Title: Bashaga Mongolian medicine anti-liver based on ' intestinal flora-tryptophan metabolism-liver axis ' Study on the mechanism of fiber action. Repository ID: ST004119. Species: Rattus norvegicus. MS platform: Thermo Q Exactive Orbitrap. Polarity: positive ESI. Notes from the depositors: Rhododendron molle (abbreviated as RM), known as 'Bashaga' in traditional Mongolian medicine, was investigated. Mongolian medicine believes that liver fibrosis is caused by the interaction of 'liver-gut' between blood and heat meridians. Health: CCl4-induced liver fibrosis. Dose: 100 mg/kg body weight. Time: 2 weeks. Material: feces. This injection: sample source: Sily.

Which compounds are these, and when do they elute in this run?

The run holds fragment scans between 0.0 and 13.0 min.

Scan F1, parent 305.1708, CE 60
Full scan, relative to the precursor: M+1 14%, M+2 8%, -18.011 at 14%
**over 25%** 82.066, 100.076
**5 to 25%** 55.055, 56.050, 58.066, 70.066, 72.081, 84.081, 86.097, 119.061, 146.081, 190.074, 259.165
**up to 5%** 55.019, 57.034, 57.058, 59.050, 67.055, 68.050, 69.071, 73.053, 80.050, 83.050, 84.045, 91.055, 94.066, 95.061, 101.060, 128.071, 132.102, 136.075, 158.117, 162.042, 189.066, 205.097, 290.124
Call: Ion C13H25N2O6+, likely [M+H]+ of C13H24N2O6; structure open. Likely class: Carboxylic acids and derivatives. RT = 3.16 min.
Peaks:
- m/z 55.055 C4H7+
- m/z 56.050 C3H6N+
- m/z 58.066 C3H8N+
- m/z 70.066 C4H8N+
- m/z 72.081 C4H10N+
- m/z 80.050 C5H6N+
- m/z 82.066 C5H8N+
- m/z 84.081 C5H10N+
- m/z 86.097 C5H12N+
- m/z 100.076 C5H10NO+
- m/z 119.061 C7H7N2+ loss of C6H18O6
- m/z 146.081 C6H12NO3+ loss of C7H13NO3
- m/z 259.165 C12H23N2O4+ loss of CH2O2
Structure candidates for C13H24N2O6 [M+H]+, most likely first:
- CCC(C)C(NC(=O)C(NC(C)C(=O)O)C(C)O)C(=O)O (in silico) (5%)
- CCC(C)C(NC(=O)C(C)NC(C(=O)O)C(C)O)C(=O)O (in silico) (5%)
- not listed (90%)

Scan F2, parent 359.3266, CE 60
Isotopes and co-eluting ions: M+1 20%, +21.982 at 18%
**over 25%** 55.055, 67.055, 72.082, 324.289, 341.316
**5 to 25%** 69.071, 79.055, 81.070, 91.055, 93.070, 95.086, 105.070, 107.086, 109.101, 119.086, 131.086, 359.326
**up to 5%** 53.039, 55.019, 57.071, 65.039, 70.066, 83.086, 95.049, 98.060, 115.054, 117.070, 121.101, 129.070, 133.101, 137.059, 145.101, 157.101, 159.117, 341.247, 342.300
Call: Ion C20H43N2O3+, likely [M+H]+ of C20H42N2O3; structure open. RT = 4.15 min.
Peaks:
- m/z 55.055 C4H7+
- m/z 57.071 C4H9+
- m/z 67.055 C5H7+
- m/z 69.071 C5H9+
- m/z 72.082 C4H10N+
- m/z 79.055 C6H7+
- m/z 81.070 C6H9+
- m/z 83.086 C6H11+
- m/z 91.055 C7H7+
- m/z 93.070 C7H9+
- m/z 95.049 C6H7O+
- m/z 95.086 C7H11+
- m/z 105.070 C8H9+
- m/z 107.086 C8H11+
- m/z 109.101 C8H13+
- m/z 119.086 C9H11+
- m/z 121.101 C9H13+
- m/z 131.086 C10H11+
- m/z 159.117 C12H15+
- m/z 359.326 C20H43N2O3+ (precursor)
Structure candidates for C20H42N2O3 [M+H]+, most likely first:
- NCCCCNC(=O)CCCCCCCCC(O)CCCCCCO (in silico) (9%)
- NCCCCNC(=O)CCCCCCCC(O)CCCCCCCO (in silico) (7%)
- not listed (84%)

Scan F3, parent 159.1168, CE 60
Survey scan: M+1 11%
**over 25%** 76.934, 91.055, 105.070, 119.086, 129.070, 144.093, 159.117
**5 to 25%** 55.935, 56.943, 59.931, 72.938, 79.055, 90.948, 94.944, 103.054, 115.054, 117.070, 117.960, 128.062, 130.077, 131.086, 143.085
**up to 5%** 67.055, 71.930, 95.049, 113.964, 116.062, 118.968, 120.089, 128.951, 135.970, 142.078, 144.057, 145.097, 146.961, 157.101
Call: Ion formula C12H15+; adduct and structure open. RT = 3.72 min.
Peaks:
- m/z 79.055 C6H7+ loss of C6H8
- m/z 91.055 C7H7+ loss of C5H8
- m/z 103.054 C8H7+ loss of C4H8
- m/z 105.070 C8H9+ loss of C4H6
- m/z 115.054 C9H7+ loss of C3H8
- m/z 117.070 C9H9+ loss of C3H6
- m/z 119.086 C9H11+ loss of C3H4
- m/z 129.070 C10H9+ loss of C2H6
- m/z 131.086 C10H11+ loss of C2H4
- m/z 143.085 C11H11+ loss of CH4
- m/z 144.093 C11H12+•
- m/z 159.117 C12H15+ (precursor)

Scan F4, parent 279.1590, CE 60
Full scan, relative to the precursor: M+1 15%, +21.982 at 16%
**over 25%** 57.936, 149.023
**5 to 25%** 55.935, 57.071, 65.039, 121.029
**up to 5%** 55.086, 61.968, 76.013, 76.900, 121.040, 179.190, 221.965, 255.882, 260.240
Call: Ion C16H23O4+, likely [M+H]+ of C16H22O4; structure open. Likely class: Benzene and substituted derivatives. RT = 0.94 min.
Peaks:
- m/z 57.071 C4H9+
- m/z 65.039 C5H5+
- m/z 121.029 C7H5O2+ loss of C9H18O2
- m/z 149.023 C8H5O3+ loss of C8H18O

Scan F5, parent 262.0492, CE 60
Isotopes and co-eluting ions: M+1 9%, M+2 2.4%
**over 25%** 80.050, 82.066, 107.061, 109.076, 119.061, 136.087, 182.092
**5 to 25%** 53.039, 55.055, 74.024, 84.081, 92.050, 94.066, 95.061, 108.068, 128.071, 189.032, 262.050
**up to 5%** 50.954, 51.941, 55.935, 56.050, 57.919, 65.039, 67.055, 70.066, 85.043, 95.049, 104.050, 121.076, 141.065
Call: Ion C8H12N3O5S+, likely [M+H]+ of C8H11N3O5S; structure open. RT = 1.44 min.
Peaks:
- m/z 53.039 C4H5+
- m/z 55.055 C4H7+
- m/z 74.024 C2H4NO2+ loss of C6H8N2O3S
- m/z 80.050 C5H6N+ loss of C3H6N2O5S
- m/z 82.066 C5H8N+ loss of C3H4N2O5S
- m/z 84.081 C5H10N+ loss of C3H2N2O5S
- m/z 92.050 C6H6N+ loss of C2H6N2O5S
- m/z 94.066 C6H8N+ loss of C2H4N2O5S
- m/z 95.061 C5H7N2+ loss of C3H5NO5S
- m/z 107.061 C6H7N2+ loss of C2H5NO5S
- m/z 108.068 C6H8N2+•
- m/z 109.076 C6H9N2+ loss of C2H3NO5S
- m/z 119.061 C7H7N2+ loss of CH5NO5S
- m/z 128.071 C6H10NO2+ loss of C2H2N2O3S
- m/z 136.087 C7H10N3+ loss of CH2O5S
- m/z 182.092 C8H12N3O2+ loss of SO3
- m/z 262.050 C8H12N3O5S+ (precursor)

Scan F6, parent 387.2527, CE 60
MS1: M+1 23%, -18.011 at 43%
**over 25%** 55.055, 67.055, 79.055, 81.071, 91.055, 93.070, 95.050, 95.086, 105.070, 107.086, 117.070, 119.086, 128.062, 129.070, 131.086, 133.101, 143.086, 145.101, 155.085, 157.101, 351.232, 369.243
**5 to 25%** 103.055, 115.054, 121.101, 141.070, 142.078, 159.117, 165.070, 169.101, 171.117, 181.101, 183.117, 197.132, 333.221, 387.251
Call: Ion formula C24H35O4+; adduct and structure open. RT = 4.15 min.
Peaks:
- m/z 55.055 C4H7+
- m/z 67.055 C5H7+
- m/z 79.055 C6H7+
- m/z 81.071 C6H9+
- m/z 91.055 C7H7+
- m/z 93.070 C7H9+
- m/z 95.050 C6H7O+
- m/z 95.086 C7H11+
- m/z 103.055 C8H7+
- m/z 105.070 C8H9+
- m/z 107.086 C8H11+
- m/z 115.054 C9H7+
- m/z 117.070 C9H9+
- m/z 119.086 C9H11+
- m/z 121.101 C9H13+
- m/z 128.062 C10H8+•
- m/z 129.070 C10H9+
- m/z 131.086 C10H11+
- m/z 133.101 C10H13+
- m/z 141.070 C11H9+
- m/z 142.078 C11H10+•
- m/z 143.086 C11H11+
- m/z 145.101 C11H13+
- m/z 157.101 C12H13+
- m/z 159.117 C12H15+
- m/z 165.070 C13H9+
- m/z 169.101 C13H13+
- m/z 171.117 C13H15+
- m/z 181.101 C14H13+
- m/z 183.117 C14H15+
- m/z 387.251 C24H35O4+ (precursor)

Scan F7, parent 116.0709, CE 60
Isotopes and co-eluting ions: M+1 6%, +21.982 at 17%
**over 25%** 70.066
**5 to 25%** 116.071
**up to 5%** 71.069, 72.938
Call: Ion formula C5H10NO2+; adduct and structure open. Likely class: Carboxylic acids and derivatives. RT = 1.69 min.
Peaks:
- m/z 70.066 C4H8N+ loss of CH2O2
- m/z 116.071 C5H10NO2+ (precursor)
Structure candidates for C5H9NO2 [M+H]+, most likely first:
- Proline, O=C(O)C1CCCN1 (32%)
- not listed (68%)

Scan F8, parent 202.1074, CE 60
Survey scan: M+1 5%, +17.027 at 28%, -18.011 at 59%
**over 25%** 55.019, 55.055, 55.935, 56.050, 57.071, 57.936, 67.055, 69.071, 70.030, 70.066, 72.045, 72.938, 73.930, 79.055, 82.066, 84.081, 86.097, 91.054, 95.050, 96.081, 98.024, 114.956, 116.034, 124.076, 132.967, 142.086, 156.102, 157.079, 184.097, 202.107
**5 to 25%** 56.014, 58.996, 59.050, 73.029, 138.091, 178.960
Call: Ion formula C9H16NO4+; adduct and structure open. RT = 3.05 min.
Peaks:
- m/z 55.019 C3H3O+ loss of C6H13NO3
- m/z 55.055 C4H7+ loss of C5H9NO4
- m/z 56.014 C2H2NO+ loss of C7H14O3
- m/z 56.050 C3H6N+ loss of C6H10O4
- m/z 57.071 C4H9+ loss of C5H7NO4
- m/z 59.050 C3H7O+ loss of C6H9NO3
- m/z 67.055 C5H7+ loss of C4H9NO4
- m/z 69.071 C5H9+ loss of C4H7NO4
- m/z 70.030 C3H4NO+ loss of C6H12O3
- m/z 70.066 C4H8N+ loss of C5H8O4
- m/z 72.045 C3H6NO+ loss of C6H10O3
- m/z 73.029 C3H5O2+ loss of C6H11NO2
- m/z 79.055 C6H7+ loss of C3H9NO4
- m/z 82.066 C5H8N+ loss of C4H8O4
- m/z 84.081 C5H10N+ loss of C4H6O4
- m/z 86.097 C5H12N+ loss of C4H4O4
- m/z 91.054 C7H7+ loss of C2H9NO4
- m/z 95.050 C6H7O+ loss of C3H9NO3
- m/z 96.081 C6H10N+ loss of C3H6O4
- m/z 98.024 C4H4NO2+ loss of C5H12O2
- m/z 116.034 C4H6NO3+ loss of C5H10O
- m/z 124.076 C7H10NO+ loss of C2H6O3
- m/z 138.091 C8H12NO+ loss of CH2O2 + H2O
- m/z 142.086 C7H12NO2+ loss of C2H4O2
- m/z 156.102 C8H14NO2+ loss of CH2O2
- m/z 184.097 C9H14NO3+ loss of H2O
- m/z 202.107 C9H16NO4+ (precursor)
Structure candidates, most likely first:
- pantothenic acid, CC(C)(CO)C(O)C(=O)NCCC(=O)O as [M+H-H2O]+ (30%)
- CC(C)(CO)C(O)C(=O)NCC=C=O as [M+H]+ (in silico) (4%)
- 2-(1-hydroxy-2-methylpropan-2-yl)-1,4-oxazepane-3,7-dione, CC(C)(CO)C1OC(=O)CCNC1=O as [M+H]+ (3%)
- 7-hydroxy-8,8-dimethyl-1,5-oxazonane-2,6-dione, CC1(C)COC(=O)CCNC(=O)C1O as [M+H]+ (3%)
- not listed (60%)

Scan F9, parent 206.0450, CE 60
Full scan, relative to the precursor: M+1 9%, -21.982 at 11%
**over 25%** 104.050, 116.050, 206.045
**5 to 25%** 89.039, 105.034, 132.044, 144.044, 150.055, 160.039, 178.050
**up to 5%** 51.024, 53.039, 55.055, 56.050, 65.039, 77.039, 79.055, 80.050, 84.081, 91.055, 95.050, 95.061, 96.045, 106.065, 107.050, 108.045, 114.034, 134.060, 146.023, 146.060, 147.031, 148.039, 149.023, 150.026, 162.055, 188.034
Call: Ion C10H8NO4+, likely [M+H]+ of C10H7NO4; structure open. RT = 3.12 min.
Peaks:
- m/z 53.039 C4H5+ loss of C6H3NO4
- m/z 65.039 C5H5+ loss of C5H3NO4
- m/z 89.039 C7H5+ loss of C3H3NO4
- m/z 91.055 C7H7+ loss of C3HNO4
- m/z 104.050 C7H6N+ loss of C3H2O4
- m/z 105.034 C7H5O+ loss of C3H3NO3
- m/z 106.065 C7H8N+ loss of C3O4
- m/z 107.050 C7H7O+ loss of C3HNO3
- m/z 116.050 C8H6N+ loss of C2H2O4
- m/z 132.044 C8H6NO+ loss of C2H2O3
- m/z 134.060 C8H8NO+ loss of C2O3
- m/z 144.044 C9H6NO+ loss of CH2O3
- m/z 150.055 C8H8NO2+ loss of C2O2
- m/z 160.039 C9H6NO2+ loss of CH2O2
- m/z 162.055 C9H8NO2+ loss of CO2
- m/z 178.050 C9H8NO3+ loss of CO
- m/z 188.034 C10H6NO3+ loss of H2O
- m/z 206.045 C10H8NO4+ (precursor)

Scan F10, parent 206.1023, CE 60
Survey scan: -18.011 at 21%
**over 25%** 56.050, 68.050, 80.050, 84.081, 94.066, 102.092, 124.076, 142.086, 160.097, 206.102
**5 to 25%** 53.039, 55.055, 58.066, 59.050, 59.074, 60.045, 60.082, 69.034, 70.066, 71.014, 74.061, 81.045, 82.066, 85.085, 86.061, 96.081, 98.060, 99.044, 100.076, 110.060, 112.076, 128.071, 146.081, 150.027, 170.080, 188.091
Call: Ion C8H16NO5+, likely [M+H]+ of C8H15NO5; structure open. RT = 1.52 min.
Peaks:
- m/z 53.039 C4H5+ loss of C4H11NO5
- m/z 55.055 C4H7+ loss of C4H9NO5
- m/z 56.050 C3H6N+ loss of C5H10O5
- m/z 58.066 C3H8N+ loss of C5H8O5
- m/z 59.050 C3H7O+ loss of C5H9NO4
- m/z 60.045 C2H6NO+ loss of C6H10O4
- m/z 60.082 C3H10N+ loss of C5H6O5
- m/z 68.050 C4H6N+ loss of C4H10O5
- m/z 69.034 C4H5O+ loss of C4H11NO4
- m/z 70.066 C4H8N+ loss of C4H8O5
- m/z 71.014 C3H3O2+ loss of C5H13NO3
- m/z 74.061 C3H8NO+ loss of C5H8O4
- m/z 80.050 C5H6N+ loss of C3H10O5
- m/z 82.066 C5H8N+ loss of C3H8O5
- m/z 84.081 C5H10N+ loss of C3H6O5
- m/z 86.061 C4H8NO+ loss of C4H8O4
- m/z 94.066 C6H8N+ loss of C2H8O5
- m/z 96.081 C6H10N+ loss of C2H6O5
- m/z 98.060 C5H8NO+ loss of C3H8O4
- m/z 99.044 C5H7O2+ loss of C3H9NO3
- m/z 100.076 C5H10NO+ loss of C3H6O4
- m/z 102.092 C5H12NO+ loss of C3H4O4
- m/z 110.060 C6H8NO+ loss of C2H8O4
- m/z 112.076 C6H10NO+ loss of C2H6O4
- m/z 124.076 C7H10NO+ loss of CH6O4
- m/z 128.071 C6H10NO2+ loss of C2H6O3
- m/z 142.086 C7H12NO2+ loss of CH2O2 + H2O
- m/z 146.081 C6H12NO3+ loss of C2H4O2
- m/z 160.097 C7H14NO3+ loss of CH2O2
- m/z 206.102 C8H16NO5+ (precursor)
Structure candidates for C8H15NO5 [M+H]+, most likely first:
- Casuarine, OCC1C(O)C(O)C2C(O)C(O)CN12 (10%)
- not listed (90%)

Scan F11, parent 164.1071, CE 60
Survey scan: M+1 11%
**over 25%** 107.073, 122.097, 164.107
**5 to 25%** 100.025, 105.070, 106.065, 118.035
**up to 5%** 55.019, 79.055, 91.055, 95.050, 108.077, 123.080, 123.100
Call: Ion C10H14NO+, likely [M+H]+ of C10H13NO; structure open. Likely class: Benzene and substituted derivatives. RT = 4.40 min.
Peaks:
- m/z 79.055 C6H7+ loss of C4H7NO
- m/z 105.070 C8H9+ loss of C2H5NO
- m/z 106.065 C7H8N+ loss of C3H6O
- m/z 107.073 C7H9N+•
- m/z 122.097 C8H12N+ loss of C2H2O
- m/z 164.107 C10H14NO+ (precursor)
Structure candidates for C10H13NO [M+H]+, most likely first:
- N-(2,4-Dimethylphenyl)acetamide, CC(=O)Nc1ccc(C)cc1C (5%)
- N-(5-methyl-3-methylidenecyclohexa-1,5-dien-1-yl)acetamide, C=C1C=C(NC(C)=O)C=C(C)C1 (5%)
- N-(3,4-dimethylphenyl)acetamide, CC(=O)Nc1ccc(C)c(C)c1 (3%)
- not listed (87%)

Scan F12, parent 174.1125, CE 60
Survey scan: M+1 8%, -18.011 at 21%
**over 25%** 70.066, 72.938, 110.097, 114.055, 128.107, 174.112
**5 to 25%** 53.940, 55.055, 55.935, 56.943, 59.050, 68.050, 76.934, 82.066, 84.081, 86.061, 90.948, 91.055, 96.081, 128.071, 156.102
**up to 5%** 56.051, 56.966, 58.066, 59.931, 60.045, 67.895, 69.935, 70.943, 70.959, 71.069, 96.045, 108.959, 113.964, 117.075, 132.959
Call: Ion C8H16NO3+, likely [M+H]+ of C8H15NO3; structure open. RT = 2.42 min.
Peaks:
- m/z 55.055 C4H7+ loss of C4H9NO3
- m/z 59.050 C3H7O+ loss of C5H9NO2
- m/z 68.050 C4H6N+ loss of C4H10O3
- m/z 70.066 C4H8N+ loss of C4H8O3
- m/z 82.066 C5H8N+ loss of C3H8O3
- m/z 84.081 C5H10N+ loss of C3H6O3
- m/z 86.061 C4H8NO+ loss of C4H8O2
- m/z 91.055 C7H7+ loss of CH9NO3
- m/z 96.081 C6H10N+ loss of C2H6O3
- m/z 110.097 C7H12N+ loss of CH2O2 + H2O
- m/z 114.055 C5H8NO2+ loss of C3H8O
- m/z 128.071 C6H10NO2+ loss of C2H6O
- m/z 128.107 C7H14NO+ loss of CH2O2
- m/z 156.102 C8H14NO2+ loss of H2O
- m/z 174.112 C8H16NO3+ (precursor)

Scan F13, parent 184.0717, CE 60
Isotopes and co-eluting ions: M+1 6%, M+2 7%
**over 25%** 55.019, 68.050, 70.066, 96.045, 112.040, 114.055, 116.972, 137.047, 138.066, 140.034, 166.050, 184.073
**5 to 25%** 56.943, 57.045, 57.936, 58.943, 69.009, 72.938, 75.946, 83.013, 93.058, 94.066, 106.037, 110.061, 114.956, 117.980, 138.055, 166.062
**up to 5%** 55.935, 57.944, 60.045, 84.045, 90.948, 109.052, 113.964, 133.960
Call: Ion C7H10N3O3+, likely [M+H]+ of C7H9N3O3; structure open. RT = 2.28 min.
Peaks:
- m/z 55.019 C3H3O+ loss of C4H7N3O2
- m/z 57.045 C2H5N2+ loss of C5H5NO3
- m/z 68.050 C4H6N+ loss of C3H4N2O3
- m/z 69.009 C2HN2O+ loss of C5H9NO2
- m/z 70.066 C4H8N+ loss of C3H2N2O3
- m/z 83.013 C4H3O2+ loss of C3H7N3O
- m/z 93.058 C6H7N+•
- m/z 94.066 C6H8N+ loss of CH2N2O3
- m/z 96.045 C5H6NO+ loss of C2H4N2O2
- m/z 110.061 C6H8NO+ loss of CH2N2O2
- m/z 112.040 C5H6NO2+ loss of C2H4N2O
- m/z 114.055 C5H8NO2+ loss of C2H2N2O
- m/z 138.066 C6H8N3O+ loss of CH2O2
- m/z 140.034 C6H6NO3+ loss of CH4N2
- m/z 166.062 C7H8N3O2+ loss of H2O
- m/z 184.073 C7H10N3O3+ (precursor)
Structure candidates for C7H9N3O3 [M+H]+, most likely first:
- Cc1nc(N)[nH]c(=O)c1CC(=O)O (36%)
- not listed (64%)

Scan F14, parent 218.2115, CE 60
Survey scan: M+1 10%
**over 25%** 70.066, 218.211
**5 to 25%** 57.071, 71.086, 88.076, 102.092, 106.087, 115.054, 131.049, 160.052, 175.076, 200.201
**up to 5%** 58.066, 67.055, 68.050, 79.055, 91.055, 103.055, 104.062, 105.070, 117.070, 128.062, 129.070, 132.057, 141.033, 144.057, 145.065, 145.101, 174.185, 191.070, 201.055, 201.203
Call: Ion formula C12H28NO2+; adduct and structure open. RT = 3.69 min.
Peaks:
- m/z 57.071 C4H9+ loss of C8H19NO2
- m/z 71.086 C5H11+ loss of C7H17NO2
- m/z 200.201 C12H26NO+ loss of H2O
- m/z 218.211 C12H28NO2+ (precursor)

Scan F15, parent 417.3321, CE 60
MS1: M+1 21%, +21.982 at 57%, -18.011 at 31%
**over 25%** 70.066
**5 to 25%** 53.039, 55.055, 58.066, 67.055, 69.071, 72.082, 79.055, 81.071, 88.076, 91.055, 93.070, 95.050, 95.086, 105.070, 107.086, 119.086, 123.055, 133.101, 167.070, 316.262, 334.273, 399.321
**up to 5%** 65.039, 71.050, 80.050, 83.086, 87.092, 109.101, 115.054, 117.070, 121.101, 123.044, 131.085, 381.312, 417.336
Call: Ion formula C22H45N2O5+; adduct and structure open. This ion alone may not settle the call. RT = 3.87 min.
Peaks:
- m/z 53.039 C4H5+
- m/z 55.055 C4H7+
- m/z 58.066 C3H8N+
- m/z 67.055 C5H7+
- m/z 69.071 C5H9+
- m/z 70.066 C4H8N+
- m/z 71.050 C4H7O+
- m/z 72.082 C4H10N+
- m/z 79.055 C6H7+
- m/z 80.050 C5H6N+
- m/z 81.071 C6H9+
- m/z 83.086 C6H11+
- m/z 88.076 C4H10NO+
- m/z 91.055 C7H7+
- m/z 93.070 C7H9+
- m/z 95.050 C6H7O+
- m/z 95.086 C7H11+
- m/z 105.070 C8H9+
- m/z 107.086 C8H11+
- m/z 109.101 C8H13+
- m/z 119.086 C9H11+
- m/z 121.101 C9H13+
- m/z 123.055 C6H7N2O+
- m/z 131.085 C10H11+
- m/z 133.101 C10H13+
- m/z 167.070 C9H11O3+
- m/z 417.336 C22H45N2O5+ (precursor)

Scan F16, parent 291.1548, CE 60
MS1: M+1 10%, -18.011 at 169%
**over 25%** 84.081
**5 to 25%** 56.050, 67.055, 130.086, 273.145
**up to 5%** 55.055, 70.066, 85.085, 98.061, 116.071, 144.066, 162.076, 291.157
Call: Ion formula C12H23N2O6+; adduct and structure open. Likely class: Carboxylic acids and derivatives. RT = 1.45 min.
Peaks:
- m/z 56.050 C3H6N+
- m/z 67.055 C5H7+
- m/z 84.081 C5H10N+
- m/z 130.086 C6H12NO2+ loss of C6H11NO4
- m/z 273.145 C12H21N2O5+ loss of H2O
- m/z 291.157 C12H23N2O6+ (precursor)

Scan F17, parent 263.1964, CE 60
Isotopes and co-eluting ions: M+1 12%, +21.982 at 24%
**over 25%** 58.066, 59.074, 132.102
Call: Ion formula C12H27N2O4+; adduct and structure open. RT = 1.70 min.
Peaks:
- m/z 58.066 C3H8N+
- m/z 132.102 C6H14NO2+ loss of C6H13NO2
